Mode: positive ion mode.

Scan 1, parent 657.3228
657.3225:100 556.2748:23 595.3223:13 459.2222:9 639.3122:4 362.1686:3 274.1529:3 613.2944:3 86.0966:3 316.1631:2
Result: Ion C30H46N6NaO9+, likely [M+Na]+ of C30H46N6O9; structure open. Retention time: 131 s.
Structure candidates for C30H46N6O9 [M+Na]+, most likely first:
CC(C)CC(NC(=O)C1CCCN1C(=O)C1CCC(=O)N1)C(=O)N1CCCC1C(=O)N1CCCC1C(=O)NC(C(=O)O)C(C)O (in silico) 13%
CCC(C)C(NC(=O)C1CCCN1C(=O)C1CCC(=O)N1)C(=O)N1CCCC1C(=O)N1CCCC1C(=O)NC(C(=O)O)C(C)O (in silico) 7%
not listed 80%
Peak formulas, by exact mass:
m/z 86.0966 C5H12N+
m/z 274.1529 C13H21N3NaO2+
m/z 595.3223 C29H44N6NaO6+ loss of CH2O3
m/z 613.2944 C28H42N6NaO8+ loss of C2H4O
m/z 639.3122 C30H44N6NaO8+ loss of H2O
m/z 657.3225 precursor

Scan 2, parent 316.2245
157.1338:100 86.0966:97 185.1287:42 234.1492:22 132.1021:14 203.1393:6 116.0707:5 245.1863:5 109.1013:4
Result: Ion C15H30N3O4+, likely [M+H]+ of C15H29N3O4; structure open. Retention time: 132 s.
Structure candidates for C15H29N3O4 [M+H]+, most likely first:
Leu-Ala-Leu, CC(C)CC(N)C(=O)NC(C)C(=O)NC(CC(C)C)C(=O)O 13%
not listed 87%
Peak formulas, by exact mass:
m/z 86.0966 C5H12N+
m/z 109.1013 C8H13+
m/z 116.0707 C5H10NO2+
m/z 132.1021 C6H14NO2+ loss of C9H16N2O2
m/z 157.1338 C8H17N2O+ loss of C7H13NO3
m/z 185.1287 C9H17N2O2+ loss of C6H13NO2
m/z 203.1393 C9H19N2O3+ loss of C6H11NO
m/z 234.1492 C14H20NO2+ loss of CH10N2O2
m/z 245.1863 C12H25N2O3+ loss of C3H5NO

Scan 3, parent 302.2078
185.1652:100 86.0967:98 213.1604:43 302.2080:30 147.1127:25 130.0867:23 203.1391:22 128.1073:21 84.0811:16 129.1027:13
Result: Ion C14H28N3O4+, likely [M+H]+ of C14H27N3O4; structure open. Retention time: 90 s.
Structure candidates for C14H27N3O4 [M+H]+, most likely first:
Ile-Val-Ala, CCC(C)C(N)C(=O)NC(C(=O)NC(C)C(=O)O)C(C)C 6%
Leu-Val-Ala, CC(C)CC(N)C(=O)NC(C(=O)NC(C)C(=O)O)C(C)C 4%
not listed 90%
Peak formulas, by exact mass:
m/z 84.0811 C5H10N+
m/z 86.0967 C5H12N+
m/z 128.1073 C7H14NO+ loss of C7H14N2O3
m/z 129.1027 C6H13N2O+ loss of C8H15NO3
m/z 130.0867 C6H12NO2+ loss of C8H16N2O2
m/z 147.1127 C6H15N2O2+ loss of C8H13NO2
m/z 185.1652 C10H21N2O+ loss of C4H7NO3
m/z 203.1391 C9H19N2O3+ loss of C5H9NO
m/z 213.1604 C11H21N2O2+ loss of C3H7NO2
m/z 302.2080 precursor

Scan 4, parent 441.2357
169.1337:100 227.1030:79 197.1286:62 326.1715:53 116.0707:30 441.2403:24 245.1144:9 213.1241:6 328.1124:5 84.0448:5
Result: Ion C20H33N4O7+, likely [M+H]+ of C20H32N4O7; structure open. Retention time: 116 s.
Structure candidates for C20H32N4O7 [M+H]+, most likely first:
CC(C)C(NC(=O)C1CCCN1)C(=O)NC(CCC(=O)O)C(=O)N1CCCC1C(=O)O (in silico) 22%
not listed 78%
Peak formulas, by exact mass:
m/z 84.0448 C4H6NO+
m/z 116.0707 C5H10NO2+
m/z 169.1337 C9H17N2O+
m/z 197.1286 C10H17N2O2+
m/z 213.1241 C10H17N2O3+
m/z 227.1030 C10H15N2O4+
m/z 245.1144 C10H17N2O5+ loss of C10H16N2O2
m/z 326.1715 C15H24N3O5+ loss of C5H9NO2
m/z 441.2403 precursor

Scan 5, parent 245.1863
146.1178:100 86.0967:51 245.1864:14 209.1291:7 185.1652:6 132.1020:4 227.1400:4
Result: Ion C12H25N2O3+, likely [M+H]+ of C12H24N2O3; structure open. Retention time: 135 s.
Structure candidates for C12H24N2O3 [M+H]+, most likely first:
COC(=O)C(CC(C)C)NC(=O)C(N)C(C)C 12%
not listed 88%
Peak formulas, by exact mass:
m/z 86.0967 C5H12N+ loss of C7H13NO3
m/z 146.1178 C7H16NO2+ loss of C5H9NO
m/z 185.1652 C10H21N2O+ loss of C2H4O2
m/z 245.1864 precursor

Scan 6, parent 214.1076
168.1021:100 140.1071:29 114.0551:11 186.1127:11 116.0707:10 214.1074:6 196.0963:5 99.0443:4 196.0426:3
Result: The ion is C10H16NO4+. Retention time: 118 s.
Peak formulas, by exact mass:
m/z 114.0551 C5H8NO2+ loss of C5H8O2
m/z 116.0707 C5H10NO2+ loss of C5H6O2
m/z 140.1071 C8H14NO+ loss of C2H2O3
m/z 168.1021 C9H14NO2+ loss of CH2O2
m/z 186.1127 C9H16NO3+ loss of CO
m/z 196.0963 C10H14NO3+ loss of H2O
m/z 214.1074 precursor

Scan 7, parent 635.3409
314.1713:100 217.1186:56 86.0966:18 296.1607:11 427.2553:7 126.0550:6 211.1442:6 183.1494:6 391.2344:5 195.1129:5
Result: Ion C30H47N6O9+, likely [M+H]+ of C30H46N6O9; structure open. Retention time: 131 s.
Structure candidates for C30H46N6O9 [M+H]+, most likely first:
CC(C)CC(NC(=O)C1CCCN1C(=O)C1CCC(=O)N1)C(=O)N1CCCC1C(=O)N1CCCC1C(=O)NC(C(=O)O)C(C)O (in silico) 13%
CCC(C)C(NC(=O)C1CCCN1C(=O)C1CCC(=O)N1)C(=O)N1CCCC1C(=O)N1CCCC1C(=O)NC(C(=O)O)C(C)O (in silico) 3%
not listed 84%
Peak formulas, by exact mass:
m/z 86.0966 C5H12N+
m/z 126.0550 C6H8NO2+
m/z 183.1494 C10H19N2O+
m/z 195.1129 C10H15N2O2+
m/z 211.1442 C11H19N2O2+
m/z 217.1186 C9H17N2O4+
m/z 296.1607 C14H22N3O4+
m/z 314.1713 C14H24N3O5+
m/z 427.2553 C20H35N4O6+

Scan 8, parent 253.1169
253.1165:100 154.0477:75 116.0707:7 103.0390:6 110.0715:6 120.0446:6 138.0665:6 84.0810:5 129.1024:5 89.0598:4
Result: Ion C10H18N2NaO4+, likely [M+Na]+ of C10H18N2O4; structure open. Retention time: 119 s.
Peak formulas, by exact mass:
m/z 84.0810 C5H10N+ loss of C5H8NNaO4
m/z 89.0598 C4H9O2+ loss of C6H9N2NaO2
m/z 103.0390 C4H7O3+ loss of C6H11N2NaO
m/z 116.0707 C5H10NO2+ loss of C5H8NNaO2
m/z 120.0446 C7H6NO+ loss of C3H12NNaO3
m/z 129.1024 C6H13N2O+ loss of C4H5NaO3
m/z 154.0477 C5H9NNaO3+ loss of C5H9NO
m/z 253.1165 precursor

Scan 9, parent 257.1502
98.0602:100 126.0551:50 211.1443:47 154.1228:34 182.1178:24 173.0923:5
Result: Ion C12H21N2O4+, likely [M+H]+ of C12H20N2O4; structure open. Class: Carboxylic acids and derivatives. Retention time: 135 s.
Structure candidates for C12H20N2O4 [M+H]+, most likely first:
CCC(C)C(NC(=O)CN1CCCC1=O)C(=O)O 16%
CCC(C)C(NC(=O)C1CCCN1C=O)C(=O)O (in silico) 12%
not listed 72%
Peak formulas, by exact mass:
m/z 98.0602 C5H8NO+ loss of C7H13NO3
m/z 126.0551 C6H8NO2+ loss of C6H13NO2
m/z 154.1228 C9H16NO+ loss of C3H5NO3
m/z 173.0923 C7H13N2O3+ loss of C5H8O
m/z 182.1178 C10H16NO2+ loss of C2H5NO2
m/z 211.1443 C11H19N2O2+ loss of CH2O2

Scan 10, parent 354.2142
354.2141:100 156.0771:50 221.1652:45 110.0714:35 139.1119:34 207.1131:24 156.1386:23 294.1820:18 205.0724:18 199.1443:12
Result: Tentative composition C16H28N5O4+. Retention time: 98 s.
Peak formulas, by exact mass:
m/z 110.0714 C5H8N3+
m/z 139.1119 C9H15O+
m/z 156.0771 C6H10N3O2+ loss of C10H18N2O2
m/z 156.1386 C9H18NO+ loss of C7H10N4O3
m/z 199.1443 C10H19N2O2+ loss of C6H9N3O2
m/z 207.1131 C11H15N2O2+ loss of C5H13N3O2
m/z 221.1652 C13H21N2O+ loss of C3H7N3O3
m/z 294.1820 C15H24N3O3+ loss of CH4N2O
m/z 354.2141 precursor

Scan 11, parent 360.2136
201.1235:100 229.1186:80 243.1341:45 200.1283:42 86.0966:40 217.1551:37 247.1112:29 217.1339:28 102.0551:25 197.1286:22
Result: Ion C16H30N3O6+, likely [M+H]+ of C16H29N3O6; structure open. Retention time: 127 s.
Peak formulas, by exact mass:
m/z 86.0966 C5H12N+
m/z 102.0551 C4H8NO2+
m/z 197.1286 C10H17N2O2+ loss of C6H13NO4
m/z 200.1283 C10H18NO3+ loss of C6H12N2O3
m/z 201.1235 C9H17N2O3+ loss of C7H13NO3
m/z 217.1339 C13H17N2O+ loss of C3H13NO5
m/z 217.1551 C10H21N2O3+ loss of C6H9NO3
m/z 229.1186 C10H17N2O4+ loss of C6H13NO2
m/z 243.1341 C11H19N2O4+ loss of C5H11NO2

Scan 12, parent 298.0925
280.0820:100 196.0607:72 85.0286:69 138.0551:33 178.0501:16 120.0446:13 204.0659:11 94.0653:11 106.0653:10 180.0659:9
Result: Ion C13H16NO7+, likely [M+H]+ of C13H15NO7; structure open. Retention time: 94 s.
Peak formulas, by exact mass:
m/z 85.0286 C4H5O2+
m/z 94.0653 C6H8N+
m/z 106.0653 C7H8N+ loss of C6H8O7
m/z 120.0446 C7H6NO+ loss of C6H10O6
m/z 138.0551 C7H8NO2+ loss of C6H8O5
m/z 178.0501 C9H8NO3+ loss of C4H8O4
m/z 180.0659 C9H10NO3+ loss of C4H6O4
m/z 196.0607 C9H10NO4+ loss of C4H6O3
m/z 204.0659 C11H10NO3+ loss of C2H6O4
m/z 280.0820 C13H14NO6+ loss of H2O

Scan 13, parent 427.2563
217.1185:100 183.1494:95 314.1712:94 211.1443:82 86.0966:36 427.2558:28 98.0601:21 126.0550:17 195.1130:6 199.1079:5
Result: Ion C20H35N4O6+, likely [M+H]+ of C20H34N4O6; structure open. Retention time: 120 s.
Structure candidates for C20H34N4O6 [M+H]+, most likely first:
CC(C)CC(N)C(=O)N1CCCC1C(=O)N1CCCC1C(=O)NC(C(=O)O)C(C)O (in silico) 12%
CCC(C)C(N)C(=O)N1CCCC1C(=O)N1CCCC1C(=O)NC(C(=O)O)C(C)O (in silico) 8%
not listed 80%
Peak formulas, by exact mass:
m/z 86.0966 C5H12N+
m/z 98.0601 C5H8NO+
m/z 126.0550 C6H8NO2+
m/z 183.1494 C10H19N2O+
m/z 195.1130 C10H15N2O2+
m/z 199.1079 C9H15N2O3+
m/z 211.1443 C11H19N2O2+
m/z 217.1185 C9H17N2O4+
m/z 314.1712 C14H24N3O5+ loss of C6H11NO
m/z 427.2558 precursor

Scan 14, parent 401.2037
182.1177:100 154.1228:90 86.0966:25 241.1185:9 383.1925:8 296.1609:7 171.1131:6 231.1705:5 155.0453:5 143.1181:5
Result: Formula C17H28N4O7 ([M+H]+), rings plus double bonds: 6. No structure assigned. Retention time: 130 s.
Peak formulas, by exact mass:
m/z 86.0966 C5H12N+
m/z 143.1181 C7H15N2O+
m/z 154.1228 C9H16NO+
m/z 155.0453 C6H7N2O3+
m/z 171.1131 C8H15N2O2+
m/z 182.1177 C10H16NO2+
m/z 231.1705 C11H23N2O3+ loss of C6H6N2O4
m/z 241.1185 C11H17N2O4+ loss of C6H12N2O3
m/z 296.1609 C14H22N3O4+ loss of C3H7NO3
m/z 383.1925 C17H27N4O6+ loss of H2O

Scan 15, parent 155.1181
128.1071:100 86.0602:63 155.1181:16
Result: Ion C8H15N2O+, likely [M+H]+ of C8H14N2O; structure open. Retention time: 136 s.
Structure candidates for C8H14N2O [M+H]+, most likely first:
4-propan-2-ylmorpholine-3-carbonitrile, CC(C)N1CCOCC1C#N 14%
2-methyl-2-morpholin-4-ylpropanenitrile, CC(C)(C#N)N1CCOCC1 3%
not listed 83%
Peak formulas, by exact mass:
m/z 86.0602 C4H8NO+ loss of C4H7N
m/z 128.1071 C7H14NO+ loss of HCN
m/z 155.1181 precursor

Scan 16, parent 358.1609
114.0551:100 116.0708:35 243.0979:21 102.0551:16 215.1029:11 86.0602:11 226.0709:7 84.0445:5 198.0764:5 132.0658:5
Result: Ion C15H24N3O7+, likely [M+H]+ of C15H23N3O7; structure open. Retention time: 93 s.
Peak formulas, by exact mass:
m/z 84.0445 C4H6NO+
m/z 86.0602 C4H8NO+
m/z 102.0551 C4H8NO2+
m/z 114.0551 C5H8NO2+
m/z 116.0708 C5H10NO2+
m/z 132.0658 C5H10NO3+
m/z 198.0764 C9H12NO4+ loss of C6H12N2O3
m/z 215.1029 C9H15N2O4+ loss of C6H9NO3
m/z 226.0709 C10H12NO5+ loss of C5H12N2O2
m/z 243.0979 C10H15N2O5+ loss of C5H9NO2

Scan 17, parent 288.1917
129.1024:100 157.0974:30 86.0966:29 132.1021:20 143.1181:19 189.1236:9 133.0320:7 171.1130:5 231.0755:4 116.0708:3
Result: Ion C13H26N3O4+, likely [M+H]+ of C13H25N3O4; structure open. Retention time: 126 s.
Structure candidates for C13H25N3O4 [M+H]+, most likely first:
Gly-Val-Leu, CC(C)CC(NC(=O)C(NC(=O)CN)C(C)C)C(=O)O 10%
Gly-Leu-Val, CC(C)CC(NC(=O)CN)C(=O)NC(C(=O)O)C(C)C 8%
Leu-Gly-Val, CC(C)CC(N)C(=O)NCC(=O)NC(C(=O)O)C(C)C 7%
Gly-Ile-Val, CCC(C)C(NC(=O)CN)C(=O)NC(C(=O)O)C(C)C 6%
Gly-Val-Ile, CCC(C)C(NC(=O)C(NC(=O)CN)C(C)C)C(=O)O 5%
not listed 64%
Peak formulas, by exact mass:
m/z 86.0966 C5H12N+
m/z 129.1024 C6H13N2O+ loss of C7H13NO3
m/z 132.1021 C6H14NO2+ loss of C7H12N2O2
m/z 143.1181 C7H15N2O+ loss of C6H11NO3
m/z 157.0974 C7H13N2O2+ loss of C6H13NO2
m/z 171.1130 C8H15N2O2+ loss of C5H11NO2
m/z 189.1236 C8H17N2O3+ loss of C5H9NO

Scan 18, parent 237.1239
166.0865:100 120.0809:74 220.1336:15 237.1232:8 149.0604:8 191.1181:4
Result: Ion C12H17N2O3+, likely [M+H]+ of C12H16N2O3; structure open. Retention time: 103 s.
Structure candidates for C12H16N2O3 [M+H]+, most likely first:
Ala-phe, CC(N)C(=O)NC(Cc1ccccc1)C(=O)O 30%
not listed 70%
Peak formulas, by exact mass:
m/z 120.0809 C8H10N+ loss of C4H7NO3
m/z 149.0604 C9H9O2+ loss of C3H8N2O
m/z 166.0865 C9H12NO2+ loss of C3H5NO
m/z 191.1181 C11H15N2O+ loss of CH2O2
m/z 237.1232 precursor

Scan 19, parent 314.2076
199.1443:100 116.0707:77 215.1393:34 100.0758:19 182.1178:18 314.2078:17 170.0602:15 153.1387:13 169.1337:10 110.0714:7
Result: Ion C15H28N3O4+, likely [M+H]+ of C15H27N3O4; structure open. Retention time: 122 s.
Peak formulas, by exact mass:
m/z 100.0758 C5H10NO+
m/z 110.0714 C5H8N3+
m/z 116.0707 C5H10NO2+ loss of C10H18N2O2
m/z 153.1387 C9H17N2+ loss of C6H11NO4
m/z 169.1337 C9H17N2O+ loss of C6H11NO3
m/z 170.0602 C11H8NO+ loss of C4H20N2O3
m/z 182.1178 C10H16NO2+ loss of C5H12N2O2
m/z 199.1443 C10H19N2O2+ loss of C5H9NO2
m/z 215.1393 C10H19N2O3+ loss of C5H9NO
m/z 314.2078 precursor

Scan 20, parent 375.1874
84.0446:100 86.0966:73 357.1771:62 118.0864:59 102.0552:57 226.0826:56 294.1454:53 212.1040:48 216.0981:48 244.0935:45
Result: Ion C15H27N4O7+, likely [M+H]+ of C15H26N4O7; structure open. Retention time: 91 s.
Peak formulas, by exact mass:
m/z 84.0446 C4H6NO+
m/z 86.0966 C5H12N+
m/z 102.0552 C4H8NO2+
m/z 118.0864 C5H12NO2+
m/z 212.1040 C9H14N3O3+ loss of C6H13NO4
m/z 216.0981 C8H14N3O4+ loss of C7H13NO3
m/z 226.0826 C9H12N3O4+ loss of C6H15NO3
m/z 244.0935 C9H14N3O5+ loss of C6H13NO2
m/z 294.1454 C14H20N3O4+ loss of CH7NO3
m/z 357.1771 C15H25N4O6+ loss of H2O

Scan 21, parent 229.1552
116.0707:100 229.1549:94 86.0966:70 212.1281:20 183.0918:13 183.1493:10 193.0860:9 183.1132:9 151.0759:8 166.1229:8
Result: The ion is C11H21N2O3+. Retention time: 125 s.
Peak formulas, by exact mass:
m/z 86.0966 C5H12N+ loss of C6H9NO3
m/z 116.0707 C5H10NO2+ loss of C6H11NO
m/z 151.0759 C9H11O2+ loss of C2H10N2O
m/z 166.1229 C10H16NO+ loss of CH5NO2
m/z 183.1132 C9H15N2O2+ loss of C2H6O
m/z 183.1493 C10H19N2O+ loss of CH2O2
m/z 212.1281 C11H18NO3+ loss of NH3
m/z 229.1549 precursor

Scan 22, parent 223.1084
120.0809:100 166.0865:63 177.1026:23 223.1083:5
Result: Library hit: Glycyl-L-phenylalanine; C11H14N2O3; [M+H]+; NCC(=O)NC(Cc1ccccc1)C(=O)O. Retention time: 99 s.
Peak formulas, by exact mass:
m/z 120.0809 C8H10N+ phenylalanine immonium
m/z 166.0865 C9H12NO2+ (piece *NC(Cc1ccccc1)C(=O)O)
m/z 177.1026 C10H13N2O+ loss of CH2O2
m/z 223.1083 precursor

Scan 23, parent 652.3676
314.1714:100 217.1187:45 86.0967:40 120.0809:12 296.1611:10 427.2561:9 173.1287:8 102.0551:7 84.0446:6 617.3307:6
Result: Ion C30H50N7O9+, likely [M+NH4]+ of C30H46N6O9; structure open. Retention time: 132 s.
Peak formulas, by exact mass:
m/z 84.0446 C4H6NO+
m/z 86.0967 C5H12N+
m/z 102.0551 C4H8NO2+
m/z 120.0809 C8H10N+
m/z 173.1287 C8H17N2O2+
m/z 217.1187 C9H17N2O4+
m/z 427.2561 C20H35N4O6+
m/z 617.3307 C30H45N6O8+ loss of H2O + NH3

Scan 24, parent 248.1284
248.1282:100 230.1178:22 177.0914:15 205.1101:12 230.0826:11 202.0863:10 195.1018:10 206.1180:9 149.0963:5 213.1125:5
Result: The ion is C14H18NO3+. Retention time: 133 s.
Structure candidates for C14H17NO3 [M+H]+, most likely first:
COc1cc2c(cc1OC)C(=CC(C)=O)NCC2 11%
not listed 89%
Peak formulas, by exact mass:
m/z 149.0963 C10H13O+ loss of C4H5NO2
m/z 177.0914 C11H13O2+ loss of C3H5NO
m/z 195.1018 C11H15O3+ loss of C3H3N
m/z 202.0863 C12H12NO2+ loss of C2H6O
m/z 205.1101 C12H15NO2+•
m/z 206.1180 C12H16NO2+ loss of C2H2O
m/z 230.1178 C14H16NO2+ loss of H2O
m/z 248.1282 precursor

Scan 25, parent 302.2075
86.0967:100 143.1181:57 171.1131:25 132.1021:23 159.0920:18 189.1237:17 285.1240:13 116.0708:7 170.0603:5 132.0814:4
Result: Ion C14H28N3O4+, likely [M+H]+ of C14H27N3O4; structure open. Retention time: 132 s.
Structure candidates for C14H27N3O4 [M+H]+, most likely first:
CC(C)CC(N)C(=O)NCC(=O)NC(CC(C)C)C(=O)O 13%
Leu-Gly-Ile, CCC(C)C(NC(=O)CNC(=O)C(N)CC(C)C)C(=O)O 8%
Ile-Gly-Leu, CCC(C)C(N)C(=O)NCC(=O)NC(CC(C)C)C(=O)O 7%
Ile-Gly-Ile, CCC(C)C(N)C(=O)NCC(=O)NC(C(=O)O)C(C)CC 5%
not listed 67%
Peak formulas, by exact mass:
m/z 86.0967 C5H12N+
m/z 116.0708 C5H10NO2+ loss of C9H18N2O2
m/z 132.1021 C6H14NO2+ loss of C8H14N2O2
m/z 143.1181 C7H15N2O+ loss of C7H13NO3
m/z 159.0920 C10H11N2+ loss of C4H17NO4
m/z 171.1131 C8H15N2O2+ loss of C6H13NO2
m/z 189.1237 C8H17N2O3+ loss of C6H11NO

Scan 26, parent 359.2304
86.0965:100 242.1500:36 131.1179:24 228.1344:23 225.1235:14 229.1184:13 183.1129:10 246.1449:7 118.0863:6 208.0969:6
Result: Ion C16H31N4O5+, likely [M+H]+ of C16H30N4O5; structure open. Retention time: 124 s.
Structure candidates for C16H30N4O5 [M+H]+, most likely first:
Ile-Gln-Val, CCC(C)C(N)C(=O)NC(CCC(N)=O)C(=O)NC(C(=O)O)C(C)C 19%
Leu-Gln-Val, CC(C)CC(N)C(=O)NC(CCC(N)=O)C(=O)NC(C(=O)O)C(C)C 11%
not listed 70%
Peak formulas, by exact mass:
m/z 86.0965 C5H12N+
m/z 118.0863 C5H12NO2+
m/z 131.1179 C6H15N2O+
m/z 183.1129 C9H15N2O2+ loss of C7H16N2O3
m/z 225.1235 C11H17N2O3+ loss of C5H14N2O2
m/z 228.1344 C10H18N3O3+ loss of C6H13NO2
m/z 229.1184 C10H17N2O4+ loss of C6H14N2O
m/z 242.1500 C11H20N3O3+ loss of C5H11NO2
m/z 246.1449 C10H20N3O4+ loss of C6H11NO

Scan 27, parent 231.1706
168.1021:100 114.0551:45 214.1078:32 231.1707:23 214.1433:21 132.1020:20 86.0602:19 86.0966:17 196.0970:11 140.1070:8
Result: Ion C11H23N2O3+, likely [M+H]+ of C11H22N2O3; structure open. Retention time: 119 s.
Structure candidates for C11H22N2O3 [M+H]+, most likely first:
2-(5-aminopentanoylamino)-4-methylpentanoic acid, CC(C)CC(NC(=O)CCCCN)C(=O)O 27%
2-(5-aminopentanoylamino)-3-methylpentanoic acid, CCC(C)C(NC(=O)CCCCN)C(=O)O (in silico) 5%
not listed 68%
Peak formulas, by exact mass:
m/z 86.0602 C4H8NO+ loss of C7H15NO2
m/z 86.0966 C5H12N+ loss of C6H11NO3
m/z 114.0551 C5H8NO2+ loss of C6H15NO
m/z 132.1020 C6H14NO2+ loss of C5H9NO
m/z 140.1070 C8H14NO+ loss of C3H9NO2
m/z 168.1021 C9H14NO2+ loss of C2H9NO
m/z 214.1433 C11H20NO3+ loss of NH3
m/z 231.1707 precursor

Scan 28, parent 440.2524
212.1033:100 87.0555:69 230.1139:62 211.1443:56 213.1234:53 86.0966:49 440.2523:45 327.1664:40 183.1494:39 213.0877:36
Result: Ion C20H34N5O6+, likely [M+H]+ of C20H33N5O6; structure open. Retention time: 121 s.
Structure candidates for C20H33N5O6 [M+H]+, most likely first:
CC(C)CC(N)C(=O)N1CCCC1C(=O)NC(CC(N)=O)C(=O)N1CCCC1C(=O)O (in silico) 6%
CCC(C)C(N)C(=O)N1CCCC1C(=O)NC(CC(N)=O)C(=O)N1CCCC1C(=O)O (in silico) 4%
not listed 90%
Peak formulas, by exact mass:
m/z 86.0966 C5H12N+
m/z 87.0555 C3H7N2O+
m/z 183.1494 C10H19N2O+
m/z 211.1443 C11H19N2O2+
m/z 212.1033 C9H14N3O3+
m/z 213.0877 C9H13N2O4+
m/z 213.1234 C10H17N2O3+
m/z 230.1139 C9H16N3O4+
m/z 327.1664 C14H23N4O5+ loss of C6H11NO
m/z 440.2523 precursor

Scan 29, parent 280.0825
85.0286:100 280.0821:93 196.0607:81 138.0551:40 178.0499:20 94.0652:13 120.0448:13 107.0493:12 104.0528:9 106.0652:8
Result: Ion C13H14NO6+; neutral C13H13NO6, RDBE 8; structure open. Retention time: 116 s.
Peak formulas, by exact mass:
m/z 85.0286 C4H5O2+ loss of C9H9NO4
m/z 94.0652 C6H8N+ loss of C7H6O6
m/z 106.0652 C7H8N+ loss of C6H6O6
m/z 107.0493 C7H7O+ loss of C6H7NO5
m/z 120.0448 C7H6NO+ loss of C6H8O5
m/z 138.0551 C7H8NO2+ loss of C6H6O4
m/z 178.0499 C9H8NO3+ loss of C4H6O3
m/z 196.0607 C9H10NO4+ loss of C4H4O2
m/z 280.0821 precursor

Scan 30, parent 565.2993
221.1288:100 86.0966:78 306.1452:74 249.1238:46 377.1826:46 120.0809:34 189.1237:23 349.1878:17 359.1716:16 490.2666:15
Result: Ion C26H41N6O8+, likely [M+H]+ of C26H40N6O8; structure open. Retention time: 131 s.
Peak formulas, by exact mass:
m/z 86.0966 C5H12N+
m/z 120.0809 C8H10N+
m/z 189.1237 C8H17N2O3+
m/z 221.1288 C12H17N2O2+
m/z 249.1238 C13H17N2O3+
m/z 306.1452 C15H20N3O4+
m/z 377.1826 C18H25N4O5+ loss of C8H16N2O3
m/z 490.2666 C24H36N5O6+ loss of C2H5NO2

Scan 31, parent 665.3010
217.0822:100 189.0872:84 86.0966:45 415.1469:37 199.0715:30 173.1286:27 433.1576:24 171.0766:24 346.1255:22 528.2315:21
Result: Ion C26H45N6O14+, likely [M+H]+ of C26H44N6O14; structure open. Class: Polypeptides. Retention time: 118 s.
Peak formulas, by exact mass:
m/z 86.0966 C5H12N+
m/z 171.0766 C7H11N2O3+
m/z 173.1286 C8H17N2O2+
m/z 189.0872 C7H13N2O4+
m/z 199.0715 C8H11N2O4+
m/z 217.0822 C8H13N2O5+
m/z 346.1255 C13H20N3O8+

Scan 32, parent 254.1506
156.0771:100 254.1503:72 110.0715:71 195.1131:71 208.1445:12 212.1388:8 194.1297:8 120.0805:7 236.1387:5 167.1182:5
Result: Ion C12H20N3O3+, likely [M+H]+ of C12H19N3O3; structure open. Class: Carboxylic acids and derivatives. Retention time: 98 s.
Peak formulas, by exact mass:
m/z 110.0715 C5H8N3+ loss of C7H12O3
m/z 120.0805 C8H10N+ loss of C4H10N2O3
m/z 156.0771 C6H10N3O2+ loss of C6H10O
m/z 167.1182 C9H15N2O+ loss of C3H5NO2
m/z 194.1297 C10H16N3O+ loss of C2H4O2
m/z 195.1131 C10H15N2O2+ loss of C2H5NO
m/z 208.1445 C11H18N3O+ loss of CH2O2
m/z 212.1388 C10H18N3O2+ loss of C2H2O
m/z 236.1387 C12H18N3O2+ loss of H2O
m/z 254.1503 precursor

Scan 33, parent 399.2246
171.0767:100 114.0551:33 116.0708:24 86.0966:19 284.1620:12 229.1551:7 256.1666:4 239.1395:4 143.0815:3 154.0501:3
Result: Ion C18H31N4O6+, likely [M+H]+ of C18H30N4O6; structure open. Retention time: 133 s.
Peak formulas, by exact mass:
m/z 86.0966 C5H12N+
m/z 114.0551 C5H8NO2+
m/z 116.0708 C5H10NO2+
m/z 171.0767 C7H11N2O3+
m/z 229.1551 C11H21N2O3+ loss of C7H10N2O3
m/z 256.1666 C12H22N3O3+ loss of C6H9NO3

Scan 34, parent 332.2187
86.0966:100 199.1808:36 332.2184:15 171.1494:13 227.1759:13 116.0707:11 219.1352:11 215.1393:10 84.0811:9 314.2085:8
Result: Ion C15H30N3O5+, likely [M+H]+ of C15H29N3O5; structure open. Retention time: 121 s.
Peak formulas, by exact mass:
m/z 84.0811 C5H10N+
m/z 86.0966 C5H12N+
m/z 116.0707 C5H10NO2+
m/z 171.1494 C9H19N2O+ loss of C6H11NO4
m/z 199.1808 C11H23N2O+ loss of C4H7NO4
m/z 215.1393 C10H19N2O3+ loss of C5H11NO2
m/z 219.1352 C9H19N2O4+ loss of C6H11NO
m/z 227.1759 C12H23N2O2+ loss of C3H7NO3
m/z 314.2085 C15H28N3O4+ loss of H2O
m/z 332.2184 precursor

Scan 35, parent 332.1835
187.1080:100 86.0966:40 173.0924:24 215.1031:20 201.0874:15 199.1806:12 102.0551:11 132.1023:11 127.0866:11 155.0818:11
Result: Ion C14H26N3O6+, likely [M+H]+ of C14H25N3O6; structure open. Retention time: 103 s.
Structure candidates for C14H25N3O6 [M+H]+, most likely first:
Asp-Val-Val, CC(C)C(NC(=O)C(NC(=O)C(N)CC(=O)O)C(C)C)C(=O)O 14%
not listed 86%
Peak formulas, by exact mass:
m/z 86.0966 C5H12N+
m/z 102.0551 C4H8NO2+
m/z 127.0866 C6H11N2O+
m/z 132.1023 C6H14NO2+
m/z 155.0818 C7H11N2O2+ loss of C7H15NO4
m/z 173.0924 C7H13N2O3+ loss of C7H13NO3
m/z 187.1080 C8H15N2O3+ loss of C6H11NO3
m/z 199.1806 C11H23N2O+ loss of C3H3NO5
m/z 201.0874 C8H13N2O4+ loss of C6H13NO2
m/z 215.1031 C9H15N2O4+ loss of C5H11NO2

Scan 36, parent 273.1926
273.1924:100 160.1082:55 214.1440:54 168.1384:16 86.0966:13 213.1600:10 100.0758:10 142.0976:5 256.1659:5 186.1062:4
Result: Ion C12H25N4O3+, likely [M+H]+ of C12H24N4O3; structure open. Retention time: 127 s.
Structure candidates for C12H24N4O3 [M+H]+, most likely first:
CCC(C)C(NC(=O)CCCCNC(=N)N)C(=O)O (in silico) 18%
CC(C)CC(NC(=O)CCCCNC(=N)N)C(=O)O (in silico) 4%
not listed 78%
Peak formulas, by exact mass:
m/z 86.0966 C5H12N+ loss of C7H13N3O3
m/z 100.0758 C5H10NO+ loss of C7H15N3O2
m/z 142.0976 C6H12N3O+ loss of C6H13NO2
m/z 160.1082 C6H14N3O2+ loss of C6H11NO
m/z 168.1384 C10H18NO+ loss of C2H7N3O2
m/z 213.1600 C11H21N2O2+ loss of CH4N2O
m/z 214.1440 C11H20NO3+ loss of CH5N3
m/z 256.1659 C12H22N3O3+ loss of NH3
m/z 273.1924 precursor

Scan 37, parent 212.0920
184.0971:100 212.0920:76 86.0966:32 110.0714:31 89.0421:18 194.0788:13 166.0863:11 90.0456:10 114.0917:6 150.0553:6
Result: The ion is C10H14NO4+. Retention time: 124 s.
Peak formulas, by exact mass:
m/z 90.0456 C7H6+•
m/z 114.0917 C6H12NO+ loss of C4H2O3
m/z 150.0553 C8H8NO2+ loss of C2H6O2
m/z 166.0863 C9H12NO2+ loss of CH2O2
m/z 184.0971 C9H14NO3+ loss of CO
m/z 212.0920 precursor

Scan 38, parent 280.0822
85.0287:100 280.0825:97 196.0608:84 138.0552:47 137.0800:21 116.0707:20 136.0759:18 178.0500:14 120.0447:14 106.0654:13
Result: The ion is C13H14NO6+. Another ion of the same compound would help confirm this. Retention time: 91 s.
Peak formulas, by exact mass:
m/z 85.0287 C4H5O2+ loss of C9H9NO4
m/z 106.0654 C7H8N+ loss of C6H6O6
m/z 116.0707 C5H10NO2+ loss of C8H4O4
m/z 120.0447 C7H6NO+ loss of C6H8O5
m/z 136.0759 C8H10NO+ loss of C5H4O5
m/z 138.0552 C7H8NO2+ loss of C6H6O4
m/z 178.0500 C9H8NO3+ loss of C4H6O3
m/z 196.0608 C9H10NO4+ loss of C4H4O2
m/z 280.0825 precursor

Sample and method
Source: Mus musculus
Acquired on: Q Exactive
Material: feces
Dataset: IHCair BSH mouse fecal QE
Tags: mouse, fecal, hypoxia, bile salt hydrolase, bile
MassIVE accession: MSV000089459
